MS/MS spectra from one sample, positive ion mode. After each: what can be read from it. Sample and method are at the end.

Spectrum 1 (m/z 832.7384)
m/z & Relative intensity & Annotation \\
93.070 & 4 & C7H9+ \\
95.085 & 26 & C7H11+ \\
97.101 & 8 & C7H13+ \\
107.085 & 6 & C8H11+ \\
109.101 & 20 & C8H13+ \\
111.117 & 7 & C8H15+ \\
121.101 & 15 & C9H13+ \\
123.117 & 14 & C9H15+ \\
135.117 & 13 & C10H15+ \\
137.132 & 8 & C10H17+ \\
149.133 & 8 & C11H17+ \\
163.148 & 5 & C12H19+ \\
225.222 & 5 & C15H29O+ \\
237.222 & 8 & C16H29O+ \\
251.237 & 5 & C17H31O+ \\
263.237 & 14 & C18H31O+ \\
533.457 & 19 & C34H61O4+ \\
535.472 & 100 & C34H63O4+ \\
537.488 & 11 & C34H65O4+ \\
547.472 & 27 & C35H63O4+ \\
549.487 & 4 & C35H65O4+ \\
559.472 & 24 & C36H63O4+ \\
561.489 & 53 & C36H65O4+ \\
573.488 & 46 & C37H65O4+ \\
575.505 & 16 & C37H67O4+ \\
587.504 & 25 & C38H67O4+ \\
589.521 & 5 & C38H69O4+ \\
601.519 & 10 & C39H69O4+ \\
Level 3: TG 49:3 | C52H94O6 | [M+NH4]+. Eluted at 1617 s.

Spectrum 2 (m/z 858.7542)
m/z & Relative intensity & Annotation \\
93.070 & 4 & C7H9+ \\
95.085 & 19 & C7H11+ \\
97.101 & 4 & C7H13+ \\
107.086 & 4 & C8H11+ \\
109.101 & 12 & C8H13+ \\
121.101 & 8 & C9H13+ \\
123.117 & 9 & C9H15+ \\
133.101 & 4 &  \\
135.117 & 7 & C10H15+ \\
137.133 & 6 & C10H17+ \\
147.117 & 4 &  \\
149.133 & 6 & C11H17+ \\
161.133 & 4 &  \\
163.148 & 4 & C12H19+ \\
175.148 & 4 &  \\
225.222 & 6 & C15H29O+ \\
245.227 & 5 & C18H29+ \\
263.237 & 14 & C18H31O+ \\
337.274 & 4 & C21H37O3+ \\
559.473 & 9 & C36H63O4+ \\
561.488 & 100 & C36H65O4+ \\
563.503 & 8 & C36H67O4+ \\
573.488 & 10 & C37H65O4+ \\
575.505 & 4 &  \\
585.487 & 4 & C38H65O4+ \\
587.503 & 10 & C38H67O4+ \\
599.504 & 47 & C39H67O4+ \\
601.521 & 3 &  \\
Level 3: TG 51:4 | C54H96O6 | [M+NH4]+. Only the total of carbons and double bonds is known. Eluted at 1619 s.

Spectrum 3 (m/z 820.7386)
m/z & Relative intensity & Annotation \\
95.085 & 17 & C7H11+ \\
97.101 & 12 & C7H13+ \\
109.101 & 10 & C8H13+ \\
121.101 & 14 & C9H13+ \\
135.116 & 14 & C10H15+ \\
138.180 & 5 &  \\
168.100 & 5 &  \\
223.917 & 4 &  \\
237.221 & 8 & C16H29O+ \\
255.832 & 4 &  \\
265.253 & 18 & C18H33O+ \\
294.752 & 5 &  \\
333.311 & 4 &  \\
405.072 & 6 &  \\
521.458 & 100 & C33H61O4+ \\
539.228 & 6 &  \\
547.470 & 28 & C35H63O4+ \\
549.488 & 76 & C35H65O4+ \\
575.505 & 40 & C37H67O4+ \\
577.528 & 13 &  \\
581.777 & 4 &  \\
603.537 & 32 & C39H71O4+ \\
623.742 & 4 &  \\
717.518 & 5 &  \\
Level 3: TG 48:2 | C51H94O6 | [M+NH4]+. Only the total of carbons and double bonds is known. Eluted at 1624 s.

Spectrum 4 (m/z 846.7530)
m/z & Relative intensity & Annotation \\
93.070 & 6 & C7H9+ \\
95.085 & 18 & C7H11+ \\
97.101 & 7 & C7H13+ \\
107.086 & 3 &  \\
109.101 & 12 & C8H13+ \\
111.117 & 5 & C8H15+ \\
121.101 & 16 & C9H13+ \\
123.117 & 9 & C9H15+ \\
135.117 & 15 & C10H15+ \\
137.132 & 5 & C10H17+ \\
149.132 & 6 & C11H17+ \\
151.148 & 2 &  \\
163.147 & 2 &  \\
219.210 & 6 &  \\
237.221 & 13 & C16H29O+ \\
247.242 & 2 &  \\
263.236 & 4 & C18H31O+ \\
265.252 & 16 & C18H33O+ \\
277.216 & 3 &  \\
285.245 & 2 &  \\
311.258 & 3 &  \\
339.291 & 3 &  \\
547.472 & 89 & C35H63O4+ \\
549.488 & 40 & C35H65O4+ \\
573.487 & 15 & C37H65O4+ \\
575.504 & 100 & C37H67O4+ \\
601.520 & 21 & C39H69O4+ \\
603.534 & 8 & C39H71O4+ \\
triacylglycerol; TG 50:3; C53H96O6; [M+NH4]+. Sum composition; the individual chains are not resolved. Eluted at 1626 s.

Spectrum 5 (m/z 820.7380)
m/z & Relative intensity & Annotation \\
95.085 & 25 & C7H11+ \\
97.101 & 7 & C7H13+ \\
107.086 & 3 &  \\
109.101 & 20 & C8H13+ \\
111.117 & 5 & C8H15+ \\
121.101 & 9 & C9H13+ \\
123.117 & 12 & C9H15+ \\
135.117 & 8 & C10H15+ \\
137.133 & 8 & C10H17+ \\
149.133 & 5 & C11H17+ \\
151.148 & 4 &  \\
163.148 & 3 &  \\
209.190 & 3 &  \\
211.206 & 13 & C14H27O+ \\
237.222 & 4 & C16H29O+ \\
239.237 & 9 & C16H31O+ \\
245.226 & 3 &  \\
263.237 & 12 & C18H31O+ \\
265.253 & 8 & C18H33O+ \\
285.243 & 4 & C17H33O3+ \\
313.274 & 4 &  \\
521.457 & 51 & C33H61O4+ \\
523.472 & 94 & C33H63O4+ \\
547.473 & 100 & C35H63O4+ \\
549.488 & 29 & C35H65O4+ \\
575.504 & 89 & C37H67O4+ \\
577.519 & 14 & C37H69O4+ \\
603.534 & 10 & C39H71O4+ \\
Level 3: TG 48:2 | C51H94O6 | [M+NH4]+. Eluted at 1632 s.

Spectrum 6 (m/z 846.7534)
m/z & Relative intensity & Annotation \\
93.070 & 4 & C7H9+ \\
95.085 & 23 & C7H11+ \\
97.101 & 7 & C7H13+ \\
107.086 & 3 &  \\
109.101 & 16 & C8H13+ \\
111.117 & 5 & C8H15+ \\
121.101 & 11 & C9H13+ \\
123.117 & 14 & C9H15+ \\
135.117 & 11 & C10H15+ \\
137.133 & 7 & C10H17+ \\
149.133 & 7 & C11H17+ \\
161.133 & 3 &  \\
163.148 & 4 & C12H19+ \\
175.149 & 3 &  \\
211.206 & 5 & C14H27O+ \\
219.211 & 4 &  \\
237.222 & 9 & C16H29O+ \\
239.237 & 6 & C16H31O+ \\
245.226 & 4 & C18H29+ \\
263.237 & 13 & C18H31O+ \\
265.253 & 8 & C18H33O+ \\
311.259 & 3 &  \\
313.275 & 4 &  \\
547.472 & 47 & C35H63O4+ \\
549.488 & 100 & C35H65O4+ \\
573.488 & 55 & C37H65O4+ \\
575.504 & 59 & C37H67O4+ \\
601.520 & 41 & C39H69O4+ \\
Lipid: TG 50:3 (C53H96O6, [M+NH4]+). Only the total of carbons and double bonds is known. Eluted at 1634 s.

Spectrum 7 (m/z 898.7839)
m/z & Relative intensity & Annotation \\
93.070 & 5 & C7H9+ \\
95.085 & 15 & C7H11+ \\
97.101 & 4 & C7H13+ \\
107.086 & 4 & C8H11+ \\
109.101 & 11 & C8H13+ \\
111.117 & 2 &  \\
121.101 & 9 & C9H13+ \\
123.117 & 8 & C9H15+ \\
133.101 & 3 &  \\
135.117 & 9 & C10H15+ \\
137.133 & 3 &  \\
147.117 & 3 &  \\
149.133 & 6 & C11H17+ \\
151.148 & 3 &  \\
161.133 & 4 &  \\
163.148 & 4 &  \\
175.148 & 4 &  \\
245.227 & 5 & C18H29+ \\
247.242 & 3 &  \\
263.237 & 16 & C18H31O+ \\
265.253 & 9 & C18H33O+ \\
337.274 & 4 & C21H37O3+ \\
339.290 & 4 &  \\
599.504 & 51 & C39H67O4+ \\
601.520 & 100 & C39H69O4+ \\
603.532 & 3 &  \\
[M+NH4]+ of TG 54:5, C57H100O6 (rule-based lipid annotation). Sum composition; the individual chains are not resolved. Eluted at 1634 s.

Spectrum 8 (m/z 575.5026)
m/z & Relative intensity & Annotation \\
91.054 & 4 & C7H7+ \\
93.070 & 12 & C7H9+ \\
95.085 & 70 & C7H11+ \\
97.101 & 17 & C7H13+ \\
105.070 & 4 & C8H9+ \\
107.086 & 11 & C8H11+ \\
109.101 & 45 & C8H13+ \\
111.080 & 3 & C7H11O+ \\
111.117 & 6 & C8H15+ \\
119.086 & 6 & C9H11+ \\
121.101 & 19 & C9H13+ \\
123.117 & 30 & C9H15+ \\
133.101 & 9 & C10H13+ \\
135.117 & 18 & C10H15+ \\
137.133 & 15 & C10H17+ \\
147.117 & 7 & C11H15+ \\
149.133 & 10 & C11H17+ \\
151.148 & 7 & C11H19+ \\
153.128 & 3 & C10H17O+ \\
161.133 & 10 & C12H17+ \\
163.148 & 9 & C12H19+ \\
165.164 & 3 & C12H21+ \\
175.148 & 8 & C13H19+ \\
221.227 & 3 & C16H29+ \\
239.237 & 12 & C16H31O+ \\
245.227 & 8 & C18H29+ \\
263.237 & 24 & C18H31O+ \\
575.504 & 100 & C37H67O4+ (precursor) \\
Composition C37H67O4+; not identified further. Estimated probability 0.99. Eluted at 1637 s.

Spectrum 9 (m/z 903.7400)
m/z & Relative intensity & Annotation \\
93.070 & 1 & C7H9+ \\
95.085 & 2 & C7H11+ \\
109.101 & 1 & C8H13+ \\
121.101 & 1 & C9H13+ \\
123.117 & 1 & C9H15+ \\
135.117 & 1 & C10H15+ \\
137.133 & 1 &  \\
149.133 & 1 & C11H17+ \\
163.148 & 1 &  \\
263.237 & 1 & C18H31O+ \\
265.253 & 1 & C18H33O+ \\
303.230 & 1 & C18H32NaO2+ \\
575.504 & 2 & C37H67O4+ \\
597.487 & 2 &  \\
599.504 & 10 & C39H67O4+ \\
600.505 & 1 &  \\
601.520 & 12 & C39H69O4+ \\
602.523 & 2 &  \\
603.535 & 3 &  \\
621.487 & 13 &  \\
622.488 & 1 &  \\
623.502 & 15 &  \\
624.505 & 2 &  \\
625.518 & 5 &  \\
626.521 & 1 &  \\
646.490 & 1 &  \\
647.502 & 3 & C41H68NaO4+ \\
903.743 & 100 & C57H100NaO6+ (precursor) \\
Likely formula C57H100O6 ([M+Na]+, ion C57H100NaO6+). Class: Glycerolipids. Estimated probability 0.98. Eluted at 1639 s.

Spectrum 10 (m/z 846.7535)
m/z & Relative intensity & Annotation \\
93.070 & 7 & C7H9+ \\
95.085 & 26 & C7H11+ \\
97.101 & 9 & C7H13+ \\
107.086 & 7 & C8H11+ \\
109.101 & 18 & C8H13+ \\
121.101 & 15 & C9H13+ \\
123.117 & 12 & C9H15+ \\
135.117 & 12 & C10H15+ \\
137.133 & 6 & C10H17+ \\
149.133 & 8 & C11H17+ \\
161.132 & 4 & C12H17+ \\
163.148 & 8 & C12H19+ \\
237.222 & 5 & C16H29O+ \\
239.237 & 15 & C16H31O+ \\
243.211 & 5 & C18H27+ \\
261.221 & 10 & C18H29O+ \\
263.237 & 6 & C18H31O+ \\
265.252 & 5 & C18H33O+ \\
313.274 & 22 & C19H37O3+ \\
339.289 & 5 & C21H39O3+ \\
547.473 & 28 & C35H63O4+ \\
549.488 & 49 & C35H65O4+ \\
551.504 & 58 & C35H67O4+ \\
573.488 & 100 & C37H65O4+ \\
575.504 & 33 & C37H67O4+ \\
577.519 & 11 & C37H69O4+ \\
601.519 & 17 & C39H69O4+ \\
603.535 & 4 & C39H71O4+ \\
triacylglycerol; TG 50:3; C53H96O6; [M+NH4]+. Eluted at 1643 s.

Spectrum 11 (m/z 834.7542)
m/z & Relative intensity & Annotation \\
521.506 & 2 &  \\
535.507 & 100 & C35H67O3+ \\
537.501 & 83 &  \\
547.514 & 11 &  \\
549.490 & 50 & C35H65O4+ \\
561.500 & 85 &  \\
563.498 & 55 &  \\
575.506 & 80 &  \\
577.479 & 11 &  \\
589.516 & 27 &  \\
591.539 & 3 &  \\
603.633 & 7 &  \\
799.691 & 2 &  \\
817.712 & 24 &  \\
Level 3: TG 49:2 | C52H96O6 | [M+NH4]+. Eluted at 1643 s.

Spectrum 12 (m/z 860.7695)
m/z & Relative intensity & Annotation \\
93.070 & 4 &  \\
95.085 & 27 & C7H11+ \\
97.101 & 8 & C7H13+ \\
107.086 & 5 & C8H11+ \\
109.101 & 17 & C8H13+ \\
111.117 & 4 & C8H15+ \\
121.101 & 12 & C9H13+ \\
123.117 & 11 & C9H15+ \\
135.117 & 12 & C10H15+ \\
137.133 & 7 & C10H17+ \\
149.133 & 7 & C11H17+ \\
151.148 & 4 &  \\
163.148 & 4 & C12H19+ \\
175.148 & 3 &  \\
225.221 & 6 & C15H29O+ \\
245.227 & 5 & C18H29+ \\
247.242 & 4 &  \\
251.237 & 6 & C17H31O+ \\
263.237 & 16 & C18H31O+ \\
265.253 & 11 & C18H33O+ \\
339.290 & 3 &  \\
561.489 & 74 & C36H65O4+ \\
563.504 & 100 & C36H67O4+ \\
573.488 & 5 & C37H65O4+ \\
575.504 & 42 & C37H67O4+ \\
587.504 & 36 & C38H67O4+ \\
589.520 & 14 & C38H69O4+ \\
601.520 & 62 & C39H69O4+ \\
[M+NH4]+ of TG 51:3, C54H98O6 (rule-based lipid annotation). Only the total of carbons and double bonds is known. Eluted at 1644 s.

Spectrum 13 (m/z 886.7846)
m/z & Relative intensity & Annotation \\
93.070 & 5 & C7H9+ \\
95.085 & 27 & C7H11+ \\
97.101 & 9 & C7H13+ \\
107.086 & 6 & C8H11+ \\
109.101 & 17 & C8H13+ \\
111.117 & 5 & C8H15+ \\
121.101 & 15 & C9H13+ \\
123.117 & 11 & C9H15+ \\
135.117 & 14 & C10H15+ \\
137.133 & 6 & C10H17+ \\
149.133 & 9 & C11H17+ \\
151.148 & 5 & C11H19+ \\
161.133 & 5 & C12H17+ \\
163.148 & 6 & C12H19+ \\
245.227 & 5 & C18H29+ \\
251.237 & 11 & C17H31O+ \\
263.237 & 16 & C18H31O+ \\
265.253 & 14 & C18H33O+ \\
337.275 & 5 & C21H37O3+ \\
339.290 & 5 & C21H39O3+ \\
587.504 & 70 & C38H67O4+ \\
588.508 & 6 &  \\
589.520 & 100 & C38H69O4+ \\
590.523 & 7 &  \\
591.537 & 4 & C38H71O4+ \\
599.505 & 19 & C39H67O4+ \\
601.520 & 67 & C39H69O4+ \\
602.523 & 6 &  \\
Level 3: TG 53:4 | C56H100O6 | [M+NH4]+. Eluted at 1645 s.

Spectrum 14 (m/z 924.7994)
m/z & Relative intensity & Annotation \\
91.054 & 25 & C7H7+ \\
93.070 & 33 & C7H9+ \\
95.085 & 79 & C7H11+ \\
105.070 & 28 & C8H9+ \\
107.086 & 25 & C8H11+ \\
109.101 & 49 & C8H13+ \\
119.086 & 34 & C9H11+ \\
121.101 & 46 & C9H13+ \\
123.117 & 26 & C9H15+ \\
131.086 & 29 & C10H11+ \\
133.101 & 33 & C10H13+ \\
135.117 & 38 & C10H15+ \\
145.101 & 22 & C11H13+ \\
147.117 & 20 & C11H15+ \\
149.133 & 25 & C11H17+ \\
161.133 & 19 & C12H17+ \\
203.180 & 20 & C15H23+ \\
263.238 & 23 & C18H31O+ \\
265.253 & 29 & C18H33O+ \\
315.269 & 20 & C22H35O+ \\
339.290 & 33 & C21H39O3+ \\
575.505 & 100 & C37H67O4+ \\
577.519 & 46 & C37H69O4+ \\
601.520 & 52 & C39H69O4+ \\
603.535 & 35 & C39H71O4+ \\
625.519 & 87 & C41H69O4+ \\
627.535 & 89 & C41H71O4+ \\
651.535 & 93 & C43H71O4+ \\
[M+NH4]+ of TG 56:6, C59H102O6 (rule-based lipid annotation). Only the total of carbons and double bonds is known. Eluted at 1646 s.

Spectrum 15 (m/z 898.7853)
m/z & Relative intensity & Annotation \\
269.226 & 3 &  \\
287.252 & 6 &  \\
313.314 & 3 &  \\
339.295 & 3 &  \\
551.504 & 2 &  \\
575.536 & 14 &  \\
577.518 & 100 & C37H69O4+ \\
599.514 & 17 &  \\
601.490 & 5 &  \\
603.511 & 3 &  \\
625.518 & 21 & C41H69O4+ \\
863.732 & 4 &  \\
881.740 & 51 &  \\
Lipid: TG 54:5 (C57H100O6, [M+NH4]+). Eluted at 1651 s.

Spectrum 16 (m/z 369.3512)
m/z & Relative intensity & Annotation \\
95.085 & 8 & C7H11+ \\
97.101 & 3 & C7H13+ \\
109.101 & 11 & C8H13+ \\
121.101 & 5 & C9H13+ \\
123.117 & 6 & C9H15+ \\
133.101 & 4 & C10H13+ \\
135.117 & 15 & C10H15+ \\
147.117 & 23 & C11H15+ \\
149.133 & 9 & C11H17+ \\
161.133 & 22 & C12H17+ \\
163.148 & 5 & C12H19+ \\
175.148 & 10 & C13H19+ \\
189.164 & 7 & C14H21+ \\
201.164 & 4 & C15H21+ \\
203.180 & 6 & C15H23+ \\
205.196 & 3 & C15H25+ \\
215.180 & 8 & C16H23+ \\
217.195 & 3 & C16H25+ \\
219.211 & 4 & C16H27+ \\
229.195 & 5 & C17H25+ \\
233.227 & 6 & C17H29+ \\
243.211 & 9 & C18H27+ \\
247.242 & 4 & C18H31+ \\
257.227 & 6 & C19H29+ \\
259.242 & 8 & C19H31+ \\
273.258 & 5 & C20H33+ \\
287.274 & 6 & C21H35+ \\
369.352 & 100 & C27H45+ (precursor) \\
Composition C27H45+; not identified further. Class: Steroids and steroid derivatives. Estimated probability 1.00. Eluted at 1652 s.

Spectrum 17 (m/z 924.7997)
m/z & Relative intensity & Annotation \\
91.054 & 20 & C7H7+ \\
93.070 & 16 & C7H9+ \\
95.085 & 33 & C7H11+ \\
97.101 & 10 & C7H13+ \\
105.070 & 16 & C8H9+ \\
107.086 & 11 & C8H11+ \\
109.101 & 20 & C8H13+ \\
117.070 & 13 & C9H9+ \\
119.086 & 23 & C9H11+ \\
121.101 & 24 & C9H13+ \\
123.117 & 12 & C9H15+ \\
131.086 & 16 & C10H11+ \\
133.101 & 23 & C10H13+ \\
135.117 & 18 & C10H15+ \\
145.101 & 12 & C11H13+ \\
147.117 & 13 & C11H15+ \\
203.180 & 32 & C15H23+ \\
265.253 & 24 & C18H33O+ \\
269.227 & 16 & C20H29+ \\
287.237 & 11 & C20H31O+ \\
337.274 & 13 & C21H37O3+ \\
339.290 & 42 & C21H39O3+ \\
341.304 & 13 & C21H41O3+ \\
577.519 & 23 & C37H69O4+ \\
603.535 & 100 & C39H71O4+ \\
625.519 & 43 & C41H69O4+ \\
627.536 & 12 & C41H71O4+ \\
651.535 & 17 & C43H71O4+ \\
Lipid: TG 56:6 (C59H102O6, [M+NH4]+). Eluted at 1655 s.

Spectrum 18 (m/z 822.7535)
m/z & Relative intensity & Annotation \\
95.085 & 16 & C7H11+ \\
97.101 & 6 & C7H13+ \\
109.101 & 12 & C8H13+ \\
111.117 & 4 &  \\
121.101 & 5 & C9H13+ \\
123.117 & 6 & C9H15+ \\
135.117 & 5 & C10H15+ \\
137.132 & 5 & C10H17+ \\
149.133 & 2 &  \\
151.148 & 2 &  \\
211.206 & 10 & C14H27O+ \\
239.237 & 10 & C16H31O+ \\
247.242 & 3 &  \\
265.253 & 10 & C18H33O+ \\
285.242 & 2 &  \\
313.274 & 3 &  \\
523.472 & 76 & C33H63O4+ \\
549.488 & 100 & C35H65O4+ \\
551.504 & 13 & C35H67O4+ \\
577.519 & 65 & C37H69O4+ \\
Lipid: TG 48:1 (C51H96O6, [M+NH4]+). Sum composition; the individual chains are not resolved. Eluted at 1655 s.

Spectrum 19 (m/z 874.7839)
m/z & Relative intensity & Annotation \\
575.501 & 87 & C37H67O4+ \\
577.477 & 78 &  \\
601.517 & 100 & C39H69O4+ \\
603.513 & 9 &  \\
839.716 & 7 &  \\
857.700 & 47 &  \\
Likely formula C55H100O6 ([M+NH4]+, ion C55H104NO6+). Class: Glycerolipids. Estimated probability 0.98. Eluted at 1659 s.

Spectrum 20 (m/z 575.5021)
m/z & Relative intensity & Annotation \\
93.070 & 6 & C7H9+ \\
95.085 & 39 & C7H11+ \\
97.101 & 10 & C7H13+ \\
105.070 & 2 & C8H9+ \\
107.086 & 6 & C8H11+ \\
109.101 & 26 & C8H13+ \\
111.117 & 4 & C8H15+ \\
119.086 & 3 & C9H11+ \\
121.101 & 12 & C9H13+ \\
123.117 & 19 & C9H15+ \\
133.101 & 5 & C10H13+ \\
135.117 & 10 & C10H15+ \\
137.133 & 10 & C10H17+ \\
147.117 & 5 & C11H15+ \\
149.133 & 7 & C11H17+ \\
151.148 & 5 & C11H19+ \\
161.133 & 5 & C12H17+ \\
163.148 & 5 & C12H19+ \\
175.148 & 5 & C13H19+ \\
177.164 & 2 & C13H21+ \\
189.164 & 2 & C14H21+ \\
237.222 & 3 & C16H29O+ \\
239.237 & 10 & C16H31O+ \\
245.227 & 5 & C18H29+ \\
263.237 & 18 & C18H31O+ \\
265.253 & 3 & C18H33O+ \\
313.274 & 3 & C19H37O3+ \\
575.504 & 100 & C37H67O4+ (precursor) \\
Composition C37H67O4+; not identified further. Class: Glycerolipids. Estimated probability 0.99. Eluted at 1661 s.

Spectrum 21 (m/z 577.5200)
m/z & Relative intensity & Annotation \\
93.070 & 4 & C7H9+ \\
95.085 & 36 & C7H11+ \\
96.089 & 2 &  \\
97.101 & 16 & C7H13+ \\
107.086 & 4 & C8H11+ \\
109.101 & 27 & C8H13+ \\
110.105 & 2 &  \\
111.080 & 2 & C7H11O+ \\
111.117 & 7 & C8H15+ \\
121.101 & 14 & C9H13+ \\
123.117 & 13 & C9H15+ \\
125.133 & 2 & C9H17+ \\
135.117 & 15 & C10H15+ \\
137.133 & 6 & C10H17+ \\
139.112 & 2 & C9H15O+ \\
149.133 & 8 & C11H17+ \\
151.148 & 4 & C11H19+ \\
153.128 & 2 & C10H17O+ \\
163.148 & 3 & C12H19+ \\
165.164 & 4 & C12H21+ \\
177.164 & 1 &  \\
221.227 & 2 & C16H29+ \\
239.237 & 13 & C16H31O+ \\
247.243 & 8 & C18H31+ \\
264.241 & 2 &  \\
265.253 & 16 & C18H33O+ \\
313.274 & 1 &  \\
577.519 & 100 & C37H69O4+ (precursor) \\
Composition C37H69O4+; not identified further. Class: Glycerolipids. Estimated probability 1.00. Eluted at 1662 s.

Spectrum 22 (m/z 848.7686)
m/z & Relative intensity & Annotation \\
95.085 & 14 & C7H11+ \\
97.101 & 6 & C7H13+ \\
109.101 & 10 & C8H13+ \\
111.117 & 2 &  \\
121.101 & 5 & C9H13+ \\
123.117 & 7 & C9H15+ \\
135.117 & 5 & C10H15+ \\
137.132 & 4 & C10H17+ \\
149.133 & 2 &  \\
151.148 & 2 &  \\
237.221 & 4 &  \\
239.237 & 11 & C16H31O+ \\
263.237 & 6 & C18H31O+ \\
265.253 & 6 & C18H33O+ \\
313.274 & 5 & C19H37O3+ \\
549.488 & 41 & C35H65O4+ \\
551.504 & 46 & C35H67O4+ \\
575.504 & 100 & C37H67O4+ \\
577.519 & 22 & C37H69O4+ \\
603.535 & 9 & C39H71O4+ \\
triacylglycerol; TG 50:2; C53H98O6; [M+NH4]+. Eluted at 1663 s.

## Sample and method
Sample origin: Homo sapiens
Instrument: LTQ Velos ETD
Material: blood plasma
Clinical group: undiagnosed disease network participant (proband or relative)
Method: LC-MS/MS lipidomics, positive mode
Project: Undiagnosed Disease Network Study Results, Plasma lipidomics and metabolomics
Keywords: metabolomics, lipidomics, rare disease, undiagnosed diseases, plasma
